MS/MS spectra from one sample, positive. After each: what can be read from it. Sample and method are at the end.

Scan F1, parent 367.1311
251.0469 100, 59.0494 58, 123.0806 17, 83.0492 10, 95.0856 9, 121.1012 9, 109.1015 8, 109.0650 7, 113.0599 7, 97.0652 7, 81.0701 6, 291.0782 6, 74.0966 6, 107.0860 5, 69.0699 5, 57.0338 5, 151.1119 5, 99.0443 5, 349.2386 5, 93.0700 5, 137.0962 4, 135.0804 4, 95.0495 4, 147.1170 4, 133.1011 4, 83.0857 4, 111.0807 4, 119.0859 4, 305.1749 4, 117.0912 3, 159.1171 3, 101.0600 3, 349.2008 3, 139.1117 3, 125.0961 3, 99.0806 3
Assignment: C18H24O6P+; most likely C18H23O6P as [M+H]+. No structure assigned. Retention 372 s.
Peak assignments: 291.0782 = C15H16O4P+ (loss of C3H8O2); 251.0469 = C12H12O4P+; 151.1119 = C10H15O+; 147.1170 = C11H15+; 137.0962 = C9H13O+; 135.0804 = C9H11O+; 133.1011 = C10H13+; 123.0806 = C8H11O+; 121.1012 = C9H13+; 113.0599 = C6H9O2+; 109.1015 = C8H13+; 109.0650 = C7H9O+; 107.0860 = C8H11+; 99.0443 = C5H7O2+; 97.0652 = C6H9O+; 95.0856 = C7H11+; 95.0495 = C6H7O+; 93.0700 = C7H9+; 83.0857 = C6H11+; 83.0492 = C5H7O+; 81.0701 = C6H9+; 69.0699 = C5H9+; 59.0494 = C3H7O+; 57.0338 = C3H5O+

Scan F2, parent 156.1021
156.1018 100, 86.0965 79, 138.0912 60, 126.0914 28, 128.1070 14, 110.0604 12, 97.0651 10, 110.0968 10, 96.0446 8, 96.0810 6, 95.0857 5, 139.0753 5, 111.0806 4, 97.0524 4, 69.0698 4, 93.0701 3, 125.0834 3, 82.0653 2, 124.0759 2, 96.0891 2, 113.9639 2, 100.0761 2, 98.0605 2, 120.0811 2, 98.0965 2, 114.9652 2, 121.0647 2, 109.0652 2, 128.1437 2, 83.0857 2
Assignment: C8H14NO2+; most likely C8H13NO2 as [M+H]+. No structure assigned. Retention 187 s.
Peak assignments: 156.1018 = precursor; 139.0753 = C8H11O2+ (loss of NH3); 138.0912 = C8H12NO+ (loss of H2O); 128.1070 = C7H14NO+ (loss of CO); 126.0914 = C7H12NO+ (loss of CH2O); 111.0806 = C7H11O+ (loss of CH3NO); 110.0968 = C7H12N+ (loss of CH2O2); 110.0604 = C6H8NO+ (loss of C2H6O); 97.0651 = C6H9O+ (loss of C2H5NO); 96.0810 = C6H10N+ (loss of C2H4O2); 96.0446 = C5H6NO+ (loss of C3H8O); 95.0857 = C7H11+ (loss of CH3NO2); 86.0965 = C5H12N+ (loss of C3H2O2); 69.0698 = C5H9+ (loss of C3H5NO2)

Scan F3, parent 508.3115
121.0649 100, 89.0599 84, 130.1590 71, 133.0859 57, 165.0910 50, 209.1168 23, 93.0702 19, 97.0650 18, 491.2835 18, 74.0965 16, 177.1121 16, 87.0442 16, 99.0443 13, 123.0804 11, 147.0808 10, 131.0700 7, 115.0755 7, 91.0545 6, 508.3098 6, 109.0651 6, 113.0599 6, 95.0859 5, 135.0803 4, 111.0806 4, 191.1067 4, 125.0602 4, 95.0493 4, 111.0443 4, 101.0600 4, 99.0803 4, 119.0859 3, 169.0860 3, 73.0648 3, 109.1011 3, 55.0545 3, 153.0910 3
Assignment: Composition C24H46NO10+; not identified further. Retention 303 s.
Peak assignments: 508.3098 = precursor; 491.2835 = C24H43O10+ (loss of NH3); 209.1168 = C12H17O3+; 191.1067 = C12H15O2+; 177.1121 = C8H17O4+; 165.0910 = C10H13O2+; 147.0808 = C10H11O+; 135.0803 = C9H11O+; 133.0859 = C6H13O3+; 131.0700 = C6H11O3+; 123.0804 = C8H11O+; 121.0649 = C8H9O+; 115.0755 = C6H11O2+; 113.0599 = C6H9O2+; 111.0806 = C7H11O+; 109.0651 = C7H9O+; 99.0443 = C5H7O2+; 97.0650 = C6H9O+; 95.0859 = C7H11+; 93.0702 = C7H9+; 91.0545 = C7H7+; 89.0599 = C4H9O2+; 87.0442 = C4H7O2+

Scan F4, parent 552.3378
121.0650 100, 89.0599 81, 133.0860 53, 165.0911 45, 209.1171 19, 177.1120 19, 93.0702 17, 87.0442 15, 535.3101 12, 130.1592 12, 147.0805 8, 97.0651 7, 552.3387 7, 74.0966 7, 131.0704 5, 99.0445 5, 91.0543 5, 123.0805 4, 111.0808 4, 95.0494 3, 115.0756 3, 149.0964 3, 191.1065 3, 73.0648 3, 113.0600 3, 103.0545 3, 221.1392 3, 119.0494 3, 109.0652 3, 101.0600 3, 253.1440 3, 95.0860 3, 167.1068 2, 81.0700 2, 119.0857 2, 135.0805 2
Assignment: Composition C26H50NO11+; not identified further. Retention 306 s.
Peak assignments: 552.3387 = precursor; 535.3101 = C26H47O11+ (loss of NH3); 209.1171 = C12H17O3+; 177.1120 = C8H17O4+; 165.0911 = C10H13O2+; 147.0805 = C10H11O+; 133.0860 = C6H13O3+; 131.0704 = C6H11O3+; 123.0805 = C8H11O+; 121.0650 = C8H9O+; 99.0445 = C5H7O2+; 97.0651 = C6H9O+; 93.0702 = C7H9+; 91.0543 = C7H7+; 89.0599 = C4H9O2+; 87.0442 = C4H7O2+

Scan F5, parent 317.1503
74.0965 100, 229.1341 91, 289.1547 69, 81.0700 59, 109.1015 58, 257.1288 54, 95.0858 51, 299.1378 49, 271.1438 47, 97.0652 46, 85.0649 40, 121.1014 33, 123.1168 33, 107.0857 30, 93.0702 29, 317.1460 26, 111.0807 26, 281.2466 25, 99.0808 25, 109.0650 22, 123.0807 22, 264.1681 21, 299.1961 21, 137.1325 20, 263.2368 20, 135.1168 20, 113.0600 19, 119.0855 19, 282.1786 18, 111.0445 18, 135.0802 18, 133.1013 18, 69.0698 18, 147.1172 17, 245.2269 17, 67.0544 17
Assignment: Ion formula probably C17H21N2O4+. Retention 312 s.
Peak assignments: 289.1547 = C16H21N2O3+ (loss of CO); 271.1438 = C16H19N2O2+ (loss of CH2O2); 257.1288 = C15H17N2O2+ (loss of C2H4O2); 229.1341 = C14H17N2O+ (loss of C3H4O3); 147.1172 = C11H15+; 137.1325 = C10H17+; 135.1168 = C10H15+; 135.0802 = C9H11O+; 133.1013 = C10H13+; 123.1168 = C9H15+; 123.0807 = C8H11O+; 121.1014 = C9H13+; 119.0855 = C9H11+; 113.0600 = C6H9O2+; 111.0807 = C7H11O+; 111.0445 = C6H7O2+; 109.1015 = C8H13+; 109.0650 = C7H9O+; 107.0857 = C8H11+; 99.0808 = C6H11O+; 97.0652 = C6H9O+; 95.0858 = C7H11+; 93.0702 = C7H9+; 85.0649 = C5H9O+; 81.0700 = C6H9+; 74.0965 = C4H12N+; 69.0698 = C5H9+; 67.0544 = C5H7+

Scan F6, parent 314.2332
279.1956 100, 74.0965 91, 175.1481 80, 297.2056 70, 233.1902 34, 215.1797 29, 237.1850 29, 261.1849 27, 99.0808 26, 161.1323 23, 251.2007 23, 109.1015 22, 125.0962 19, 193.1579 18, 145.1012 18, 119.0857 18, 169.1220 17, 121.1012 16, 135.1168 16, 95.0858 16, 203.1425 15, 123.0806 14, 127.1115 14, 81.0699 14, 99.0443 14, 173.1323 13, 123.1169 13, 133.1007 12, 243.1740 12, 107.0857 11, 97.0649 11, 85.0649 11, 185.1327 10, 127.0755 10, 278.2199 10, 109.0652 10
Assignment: Composition C17H32NO4+; not identified further. Retention 369 s.
Peak assignments: 297.2056 = C17H29O4+ (loss of NH3); 279.1956 = C17H27O3+ (loss of H2O + NH3); 261.1849 = C17H25O2+ (loss of 2 H2O + NH3); 251.2007 = C16H27O2+ (loss of CH5NO2); 243.1740 = C17H23O+ (loss of H9NO3); 237.1850 = C15H25O2+ (loss of C2H7NO2); 233.1902 = C16H25O+ (loss of CH7NO3); 215.1797 = C16H23+ (loss of CH9NO4); 203.1425 = C14H19O+; 193.1579 = C13H21O+; 185.1327 = C14H17+; 169.1220 = C10H17O2+; 161.1323 = C12H17+; 145.1012 = C11H13+; 135.1168 = C10H15+; 133.1007 = C10H13+; 127.1115 = C8H15O+; 127.0755 = C7H11O2+; 125.0962 = C8H13O+; 123.1169 = C9H15+; 123.0806 = C8H11O+; 121.1012 = C9H13+; 119.0857 = C9H11+; 109.1015 = C8H13+; 109.0652 = C7H9O+; 107.0857 = C8H11+; 99.0808 = C6H11O+; 99.0443 = C5H7O2+; 97.0649 = C6H9O+; 95.0858 = C7H11+; 85.0649 = C5H9O+; 81.0699 = C6H9+

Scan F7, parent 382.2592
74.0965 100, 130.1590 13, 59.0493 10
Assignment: Ion formula probably C21H36NO5+. Retention 427 s.
Peak assignments: 130.1590 = C8H20N+; 74.0965 = C4H12N+; 59.0493 = C3H7O+

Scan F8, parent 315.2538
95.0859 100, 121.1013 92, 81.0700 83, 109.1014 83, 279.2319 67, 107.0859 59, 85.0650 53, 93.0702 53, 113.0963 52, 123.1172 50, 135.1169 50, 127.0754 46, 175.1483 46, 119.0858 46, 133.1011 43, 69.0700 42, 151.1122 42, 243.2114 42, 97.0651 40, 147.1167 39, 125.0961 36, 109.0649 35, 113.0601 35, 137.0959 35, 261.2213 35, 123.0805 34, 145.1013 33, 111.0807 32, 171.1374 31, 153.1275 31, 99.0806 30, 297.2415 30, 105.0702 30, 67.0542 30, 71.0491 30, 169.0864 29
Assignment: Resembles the [M+H-H2O]+ spectrum of FA 18:2;O3 (m/z 311.2217); the precursor differs by +H4. Ion formula C18H35O4+. The scaffold is a hypothesis. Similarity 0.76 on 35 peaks. Retention 329 s.
Peak assignments: 297.2415 = C18H33O3+ (loss of H2O); 279.2319 = C18H31O2+ (loss of 2 H2O); 261.2213 = C18H29O+ (loss of 3 H2O); 243.2114 = C18H27+ (loss of H8O4); 153.1275 = C10H17O+; 151.1122 = C10H15O+; 147.1167 = C11H15+; 145.1013 = C11H13+; 137.0959 = C9H13O+; 135.1169 = C10H15+; 133.1011 = C10H13+; 125.0961 = C8H13O+; 123.1172 = C9H15+; 123.0805 = C8H11O+; 121.1013 = C9H13+; 119.0858 = C9H11+; 113.0963 = C7H13O+; 111.0807 = C7H11O+; 109.1014 = C8H13+; 109.0649 = C7H9O+; 107.0859 = C8H11+; 105.0702 = C8H9+; 99.0806 = C6H11O+; 97.0651 = C6H9O+; 95.0859 = C7H11+; 93.0702 = C7H9+; 81.0700 = C6H9+; 69.0700 = C5H9+; 67.0542 = C5H7+

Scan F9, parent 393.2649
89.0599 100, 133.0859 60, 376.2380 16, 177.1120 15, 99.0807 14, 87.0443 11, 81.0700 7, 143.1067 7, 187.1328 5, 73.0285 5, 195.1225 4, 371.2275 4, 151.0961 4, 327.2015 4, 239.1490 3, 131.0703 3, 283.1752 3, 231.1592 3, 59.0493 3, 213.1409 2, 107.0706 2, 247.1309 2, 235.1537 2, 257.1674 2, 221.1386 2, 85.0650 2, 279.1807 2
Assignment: Unknown. Retention 255 s.

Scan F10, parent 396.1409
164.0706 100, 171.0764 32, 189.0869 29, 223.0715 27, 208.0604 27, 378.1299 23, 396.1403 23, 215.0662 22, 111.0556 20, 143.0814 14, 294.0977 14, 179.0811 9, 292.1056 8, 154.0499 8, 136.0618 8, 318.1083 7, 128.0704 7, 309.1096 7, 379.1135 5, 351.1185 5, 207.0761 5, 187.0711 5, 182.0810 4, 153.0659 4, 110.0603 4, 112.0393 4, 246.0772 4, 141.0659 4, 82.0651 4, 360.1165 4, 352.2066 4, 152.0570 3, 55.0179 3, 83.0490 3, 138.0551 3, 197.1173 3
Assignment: Ion formula probably C17H22N3O8+. Retention 170 s.
Peak assignments: 396.1403 = precursor; 379.1135 = C17H19N2O8+ (loss of NH3); 378.1299 = C17H20N3O7+ (loss of H2O); 351.1185 = C16H19N2O7+ (loss of CH3NO); 318.1083 = C15H16N3O5+ (loss of C2H6O3); 309.1096 = C14H17N2O6+ (loss of C3H5NO2); 294.0977 = C14H16NO6+; 223.0715 = C10H11N2O4+; 215.0662 = C8H11N2O5+; 208.0604 = C10H10NO4+; 207.0761 = C10H11N2O3+; 189.0869 = C7H13N2O4+; 187.0711 = C7H11N2O4+; 182.0810 = C9H12NO3+; 179.0811 = C9H11N2O2+; 171.0764 = C7H11N2O3+; 164.0706 = C9H10NO2+; 154.0499 = C7H8NO3+; 153.0659 = C7H9N2O2+; 143.0814 = C6H11N2O2+; 128.0704 = C6H10NO2+; 112.0393 = C5H6NO2+; 111.0556 = C5H7N2O+; 110.0603 = C6H8NO+

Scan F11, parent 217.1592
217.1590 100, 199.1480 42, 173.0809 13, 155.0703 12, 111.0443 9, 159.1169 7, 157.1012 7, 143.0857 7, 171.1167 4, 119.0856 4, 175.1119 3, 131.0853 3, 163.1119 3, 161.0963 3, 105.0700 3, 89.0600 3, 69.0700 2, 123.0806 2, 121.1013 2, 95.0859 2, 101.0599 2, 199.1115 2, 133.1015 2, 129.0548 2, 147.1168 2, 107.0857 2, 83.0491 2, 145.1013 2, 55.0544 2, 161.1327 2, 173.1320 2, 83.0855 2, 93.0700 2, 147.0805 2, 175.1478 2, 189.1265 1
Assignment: Composition C15H21O+; not identified further. Retention 350 s.
Peak assignments: 217.1590 = precursor; 199.1480 = C15H19+ (loss of H2O); 175.1119 = C12H15O+ (loss of C3H6); 173.1320 = C13H17+ (loss of C2H4O); 171.1167 = C13H15+ (loss of C2H6O); 163.1119 = C11H15O+ (loss of C4H6); 161.1327 = C12H17+ (loss of C3H4O); 161.0963 = C11H13O+ (loss of C4H8); 159.1169 = C12H15+ (loss of C3H6O); 157.1012 = C12H13+ (loss of C3H8O); 147.1168 = C11H15+ (loss of C4H6O); 145.1013 = C11H13+ (loss of C4H8O); 143.0857 = C11H11+ (loss of C4H10O); 133.1015 = C10H13+ (loss of C5H8O); 131.0853 = C10H11+ (loss of C5H10O); 123.0806 = C8H11O+ (loss of C7H10); 121.1013 = C9H13+ (loss of C6H8O); 119.0856 = C9H11+ (loss of C6H10O); 107.0857 = C8H11+; 105.0700 = C8H9+; 95.0859 = C7H11+; 83.0855 = C6H11+; 83.0491 = C5H7O+; 69.0700 = C5H9+; 55.0544 = C4H7+

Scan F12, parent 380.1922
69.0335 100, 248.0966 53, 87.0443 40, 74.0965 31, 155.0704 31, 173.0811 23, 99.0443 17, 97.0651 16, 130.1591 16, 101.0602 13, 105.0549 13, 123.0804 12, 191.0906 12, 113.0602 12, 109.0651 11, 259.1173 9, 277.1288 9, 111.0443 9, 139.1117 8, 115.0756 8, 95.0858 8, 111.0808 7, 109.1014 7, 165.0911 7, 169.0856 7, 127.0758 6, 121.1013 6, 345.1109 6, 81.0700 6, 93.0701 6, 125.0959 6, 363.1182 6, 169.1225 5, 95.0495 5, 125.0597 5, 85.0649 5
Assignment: Composition C16H30NO9+; not identified further. Retention 280 s.
Peak assignments: 277.1288 = C12H21O7+; 259.1173 = C12H19O6+; 191.0906 = C8H15O5+; 173.0811 = C8H13O4+; 169.1225 = C10H17O2+; 169.0856 = C9H13O3+; 165.0911 = C10H13O2+; 155.0704 = C8H11O3+; 139.1117 = C9H15O+; 127.0758 = C7H11O2+; 125.0959 = C8H13O+; 125.0597 = C7H9O2+; 123.0804 = C8H11O+; 121.1013 = C9H13+; 115.0756 = C6H11O2+; 113.0602 = C6H9O2+; 111.0808 = C7H11O+; 111.0443 = C6H7O2+; 109.1014 = C8H13+; 109.0651 = C7H9O+; 105.0549 = C4H9O3+; 101.0602 = C5H9O2+; 99.0443 = C5H7O2+; 97.0651 = C6H9O+; 95.0858 = C7H11+; 95.0495 = C6H7O+; 93.0701 = C7H9+; 87.0443 = C4H7O2+; 85.0649 = C5H9O+; 81.0700 = C6H9+; 69.0335 = C4H5O+

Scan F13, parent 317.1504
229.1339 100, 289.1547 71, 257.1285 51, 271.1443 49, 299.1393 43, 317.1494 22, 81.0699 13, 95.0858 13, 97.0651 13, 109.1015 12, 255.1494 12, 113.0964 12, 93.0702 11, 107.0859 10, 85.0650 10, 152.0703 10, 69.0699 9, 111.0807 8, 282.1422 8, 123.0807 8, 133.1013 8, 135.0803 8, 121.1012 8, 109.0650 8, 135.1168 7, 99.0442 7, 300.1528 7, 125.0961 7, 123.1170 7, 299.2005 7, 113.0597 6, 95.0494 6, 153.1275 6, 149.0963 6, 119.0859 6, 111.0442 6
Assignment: Composition C17H21N2O4+; not identified further. Retention 269 s.
Peak assignments: 317.1494 = precursor; 299.1393 = C17H19N2O3+ (loss of H2O); 289.1547 = C16H21N2O3+ (loss of CO); 271.1443 = C16H19N2O2+ (loss of CH2O2); 257.1285 = C15H17N2O2+ (loss of C2H4O2); 255.1494 = C16H19N2O+ (loss of CH2O3); 229.1339 = C14H17N2O+ (loss of C3H4O3); 153.1275 = C10H17O+; 152.0703 = C8H10NO2+; 149.0963 = C10H13O+; 135.1168 = C10H15+; 135.0803 = C9H11O+; 133.1013 = C10H13+; 125.0961 = C8H13O+; 123.1170 = C9H15+; 123.0807 = C8H11O+; 121.1012 = C9H13+; 119.0859 = C9H11+; 113.0964 = C7H13O+; 113.0597 = C6H9O2+; 111.0807 = C7H11O+; 111.0442 = C6H7O2+; 109.1015 = C8H13+; 109.0650 = C7H9O+; 107.0859 = C8H11+; 99.0442 = C5H7O2+; 97.0651 = C6H9O+; 95.0858 = C7H11+; 95.0494 = C6H7O+; 93.0702 = C7H9+; 85.0650 = C5H9O+; 81.0699 = C6H9+; 69.0699 = C5H9+

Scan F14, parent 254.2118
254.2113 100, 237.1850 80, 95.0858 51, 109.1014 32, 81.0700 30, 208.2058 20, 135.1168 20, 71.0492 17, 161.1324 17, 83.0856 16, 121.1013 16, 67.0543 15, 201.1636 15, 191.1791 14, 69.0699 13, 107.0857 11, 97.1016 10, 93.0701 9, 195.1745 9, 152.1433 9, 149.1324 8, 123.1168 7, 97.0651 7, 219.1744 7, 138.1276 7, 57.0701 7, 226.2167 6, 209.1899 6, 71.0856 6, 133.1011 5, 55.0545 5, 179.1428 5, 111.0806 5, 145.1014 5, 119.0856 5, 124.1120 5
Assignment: Composition C15H28NO2+; not identified further. Retention 362 s.
Peak assignments: 254.2113 = precursor; 237.1850 = C15H25O2+ (loss of NH3); 226.2167 = C14H28NO+ (loss of CO); 219.1744 = C15H23O+ (loss of H2O + NH3); 209.1899 = C14H25O+ (loss of CH3NO); 208.2058 = C14H26N+ (loss of CH2O2); 201.1636 = C15H21+ (loss of 2 H2O + NH3); 195.1745 = C13H23O+ (loss of C2H5NO); 191.1791 = C14H23+ (loss of CH5NO2); 179.1428 = C12H19O+ (loss of C3H9NO); 161.1324 = C12H17+ (loss of C3H11NO2); 152.1433 = C10H18N+; 149.1324 = C11H17+; 135.1168 = C10H15+; 133.1011 = C10H13+; 123.1168 = C9H15+; 121.1013 = C9H13+; 119.0856 = C9H11+; 111.0806 = C7H11O+; 109.1014 = C8H13+; 107.0857 = C8H11+; 97.1016 = C7H13+; 97.0651 = C6H9O+; 95.0858 = C7H11+; 93.0701 = C7H9+; 83.0856 = C6H11+; 81.0700 = C6H9+; 71.0856 = C5H11+; 71.0492 = C4H7O+; 69.0699 = C5H9+; 67.0543 = C5H7+; 57.0701 = C4H9+; 55.0545 = C4H7+

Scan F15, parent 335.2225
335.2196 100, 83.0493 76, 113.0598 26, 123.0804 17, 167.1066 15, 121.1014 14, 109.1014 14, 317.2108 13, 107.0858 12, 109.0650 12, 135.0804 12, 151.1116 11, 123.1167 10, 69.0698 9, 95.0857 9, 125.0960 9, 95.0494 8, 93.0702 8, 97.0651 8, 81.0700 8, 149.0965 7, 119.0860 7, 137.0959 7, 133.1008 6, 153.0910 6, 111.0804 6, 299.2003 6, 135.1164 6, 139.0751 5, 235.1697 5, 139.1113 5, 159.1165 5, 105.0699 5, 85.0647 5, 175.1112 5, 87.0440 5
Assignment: Unassigned. Retention 375 s.

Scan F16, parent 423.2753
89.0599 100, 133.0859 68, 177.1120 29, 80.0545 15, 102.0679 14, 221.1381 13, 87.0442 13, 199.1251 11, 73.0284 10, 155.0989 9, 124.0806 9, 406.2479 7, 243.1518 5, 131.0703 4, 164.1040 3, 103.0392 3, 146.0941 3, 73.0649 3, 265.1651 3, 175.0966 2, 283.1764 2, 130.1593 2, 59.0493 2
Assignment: Not annotated. Retention 235 s.

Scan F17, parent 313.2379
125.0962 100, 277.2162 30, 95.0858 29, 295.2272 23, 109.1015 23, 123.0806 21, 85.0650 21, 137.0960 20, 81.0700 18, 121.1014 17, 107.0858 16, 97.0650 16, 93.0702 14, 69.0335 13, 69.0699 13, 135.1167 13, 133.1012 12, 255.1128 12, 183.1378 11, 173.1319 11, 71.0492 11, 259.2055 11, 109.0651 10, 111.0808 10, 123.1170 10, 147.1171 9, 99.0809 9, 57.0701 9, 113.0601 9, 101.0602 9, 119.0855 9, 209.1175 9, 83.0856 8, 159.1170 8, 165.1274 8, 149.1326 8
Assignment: Composition C18H33O4+; not identified further. Retention 315 s.
Peak assignments: 295.2272 = C18H31O3+ (loss of H2O); 277.2162 = C18H29O2+ (loss of 2 H2O); 259.2055 = C18H27O+ (loss of 3 H2O); 183.1378 = C11H19O2+; 165.1274 = C11H17O+; 159.1170 = C12H15+; 149.1326 = C11H17+; 147.1171 = C11H15+; 137.0960 = C9H13O+; 135.1167 = C10H15+; 133.1012 = C10H13+; 125.0962 = C8H13O+; 123.1170 = C9H15+; 123.0806 = C8H11O+; 121.1014 = C9H13+; 119.0855 = C9H11+; 113.0601 = C6H9O2+; 111.0808 = C7H11O+; 109.1015 = C8H13+; 109.0651 = C7H9O+; 107.0858 = C8H11+; 101.0602 = C5H9O2+; 99.0809 = C6H11O+; 97.0650 = C6H9O+; 95.0858 = C7H11+; 93.0702 = C7H9+; 85.0650 = C5H9O+; 83.0856 = C6H11+; 81.0700 = C6H9+; 71.0492 = C4H7O+; 69.0699 = C5H9+; 69.0335 = C4H5O+; 57.0701 = C4H9+

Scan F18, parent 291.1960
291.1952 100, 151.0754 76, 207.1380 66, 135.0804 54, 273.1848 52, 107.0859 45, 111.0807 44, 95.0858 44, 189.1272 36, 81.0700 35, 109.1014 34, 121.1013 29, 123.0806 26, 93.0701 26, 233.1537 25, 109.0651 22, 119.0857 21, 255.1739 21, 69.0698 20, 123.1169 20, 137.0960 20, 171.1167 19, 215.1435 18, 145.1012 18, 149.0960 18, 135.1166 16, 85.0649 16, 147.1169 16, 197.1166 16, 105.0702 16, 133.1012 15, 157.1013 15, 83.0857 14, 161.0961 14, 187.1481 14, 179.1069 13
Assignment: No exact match. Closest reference: 7-methylidene-10-oxo-4-propan-2-ylundec-5-enoic acid, C=C(C=CC(CCC(=O)O)C(C)C)CCC(C)=O ([M+H-H2O]+ 235.1693), shifted by +56.0262 (+C3H4O). That gives C18H27O3+. The formula is firmer than the structure. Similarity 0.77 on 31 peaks. Retention 347 s.
Peak assignments: 291.1952 = precursor; 273.1848 = C18H25O2+ (loss of H2O); 255.1739 = C18H23O+ (loss of 2 H2O); 233.1537 = C15H21O2+ (loss of C3H6O); 215.1435 = C15H19O+ (loss of C3H8O2); 189.1272 = C13H17O+; 179.1069 = C11H15O2+; 161.0961 = C11H13O+; 157.1013 = C12H13+; 151.0754 = C9H11O2+; 149.0960 = C10H13O+; 147.1169 = C11H15+; 137.0960 = C9H13O+; 135.1166 = C10H15+; 135.0804 = C9H11O+; 133.1012 = C10H13+; 123.0806 = C8H11O+; 121.1013 = C9H13+; 119.0857 = C9H11+; 111.0807 = C7H11O+; 109.1014 = C8H13+; 109.0651 = C7H9O+; 107.0859 = C8H11+; 105.0702 = C8H9+; 95.0858 = C7H11+; 93.0701 = C7H9+; 85.0649 = C5H9O+; 81.0700 = C6H9+; 69.0698 = C5H9+

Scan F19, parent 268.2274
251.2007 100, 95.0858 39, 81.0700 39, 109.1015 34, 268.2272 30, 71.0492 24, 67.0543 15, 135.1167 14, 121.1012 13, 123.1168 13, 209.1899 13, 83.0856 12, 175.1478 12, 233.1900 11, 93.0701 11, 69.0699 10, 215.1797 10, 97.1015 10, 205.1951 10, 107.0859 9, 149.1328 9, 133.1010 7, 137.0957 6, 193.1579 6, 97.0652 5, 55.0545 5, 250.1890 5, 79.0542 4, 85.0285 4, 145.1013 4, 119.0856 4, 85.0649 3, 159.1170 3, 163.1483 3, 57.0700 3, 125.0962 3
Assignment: Composition C16H30NO2+; not identified further. Retention 391 s.
Peak assignments: 268.2272 = precursor; 251.2007 = C16H27O2+ (loss of NH3); 233.1900 = C16H25O+ (loss of H2O + NH3); 215.1797 = C16H23+ (loss of 2 H2O + NH3); 209.1899 = C14H25O+ (loss of C2H5NO); 205.1951 = C15H25+ (loss of CH5NO2); 193.1579 = C13H21O+ (loss of C3H9NO); 175.1478 = C13H19+ (loss of C3H11NO2); 149.1328 = C11H17+; 137.0957 = C9H13O+; 135.1167 = C10H15+; 133.1010 = C10H13+; 123.1168 = C9H15+; 121.1012 = C9H13+; 109.1015 = C8H13+; 107.0859 = C8H11+; 97.1015 = C7H13+; 97.0652 = C6H9O+; 95.0858 = C7H11+; 93.0701 = C7H9+; 85.0285 = C4H5O2+; 83.0856 = C6H11+; 81.0700 = C6H9+; 79.0542 = C6H7+; 71.0492 = C4H7O+; 69.0699 = C5H9+; 67.0543 = C5H7+; 55.0545 = C4H7+

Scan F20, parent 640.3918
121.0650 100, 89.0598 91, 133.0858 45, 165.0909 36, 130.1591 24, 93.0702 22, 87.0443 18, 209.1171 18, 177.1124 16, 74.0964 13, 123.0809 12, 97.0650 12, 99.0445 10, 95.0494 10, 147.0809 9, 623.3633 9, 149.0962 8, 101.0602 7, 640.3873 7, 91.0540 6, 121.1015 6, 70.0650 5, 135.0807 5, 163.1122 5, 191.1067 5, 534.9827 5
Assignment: Composition C30H58NO13+; not identified further. Class: Phenol ethers. Retention 310 s.
Peak assignments: 640.3873 = precursor; 623.3633 = C30H55O13+ (loss of NH3); 209.1171 = C12H17O3+; 191.1067 = C12H15O2+; 177.1124 = C8H17O4+; 165.0909 = C10H13O2+; 163.1122 = C11H15O+; 149.0962 = C10H13O+; 147.0809 = C10H11O+; 135.0807 = C9H11O+; 133.0858 = C6H13O3+; 123.0809 = C8H11O+; 121.1015 = C9H13+; 121.0650 = C8H9O+; 101.0602 = C5H9O2+; 99.0445 = C5H7O2+; 97.0650 = C6H9O+; 95.0494 = C6H7O+; 93.0702 = C7H9+; 91.0540 = C7H7+; 89.0598 = C4H9O2+; 87.0443 = C4H7O2+

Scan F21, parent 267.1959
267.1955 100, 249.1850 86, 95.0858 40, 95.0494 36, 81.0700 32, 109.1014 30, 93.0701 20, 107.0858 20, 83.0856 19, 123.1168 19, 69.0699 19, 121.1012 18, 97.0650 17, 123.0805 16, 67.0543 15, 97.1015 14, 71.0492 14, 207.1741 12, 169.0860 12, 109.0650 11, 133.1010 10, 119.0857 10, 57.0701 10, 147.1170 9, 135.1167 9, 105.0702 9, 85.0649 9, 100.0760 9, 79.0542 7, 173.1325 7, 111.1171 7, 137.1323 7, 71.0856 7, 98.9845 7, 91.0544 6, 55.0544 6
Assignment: Level 3: related to FA 18:2;O, with -C2H6 (-30.0470 Da). Likely C16H26O3, observed as [M+H]+. The formula is firmer than the structure. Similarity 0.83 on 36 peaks. Retention 377 s.
Peak assignments: 267.1955 = precursor; 249.1850 = C16H25O2+ (loss of H2O); 173.1325 = C13H17+ (loss of C3H10O3); 147.1170 = C11H15+; 137.1323 = C10H17+; 135.1167 = C10H15+; 133.1010 = C10H13+; 123.1168 = C9H15+; 123.0805 = C8H11O+; 121.1012 = C9H13+; 119.0857 = C9H11+; 111.1171 = C8H15+; 109.1014 = C8H13+; 109.0650 = C7H9O+; 107.0858 = C8H11+; 105.0702 = C8H9+; 97.1015 = C7H13+; 97.0650 = C6H9O+; 95.0858 = C7H11+; 95.0494 = C6H7O+; 93.0701 = C7H9+; 91.0544 = C7H7+; 85.0649 = C5H9O+; 83.0856 = C6H11+; 81.0700 = C6H9+; 79.0542 = C6H7+; 71.0856 = C5H11+; 71.0492 = C4H7O+; 69.0699 = C5H9+; 67.0543 = C5H7+; 57.0701 = C4H9+; 55.0544 = C4H7+

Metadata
Source given for the study: Cyanobacteria
Mass spectrometer: Q Exactive
Preparation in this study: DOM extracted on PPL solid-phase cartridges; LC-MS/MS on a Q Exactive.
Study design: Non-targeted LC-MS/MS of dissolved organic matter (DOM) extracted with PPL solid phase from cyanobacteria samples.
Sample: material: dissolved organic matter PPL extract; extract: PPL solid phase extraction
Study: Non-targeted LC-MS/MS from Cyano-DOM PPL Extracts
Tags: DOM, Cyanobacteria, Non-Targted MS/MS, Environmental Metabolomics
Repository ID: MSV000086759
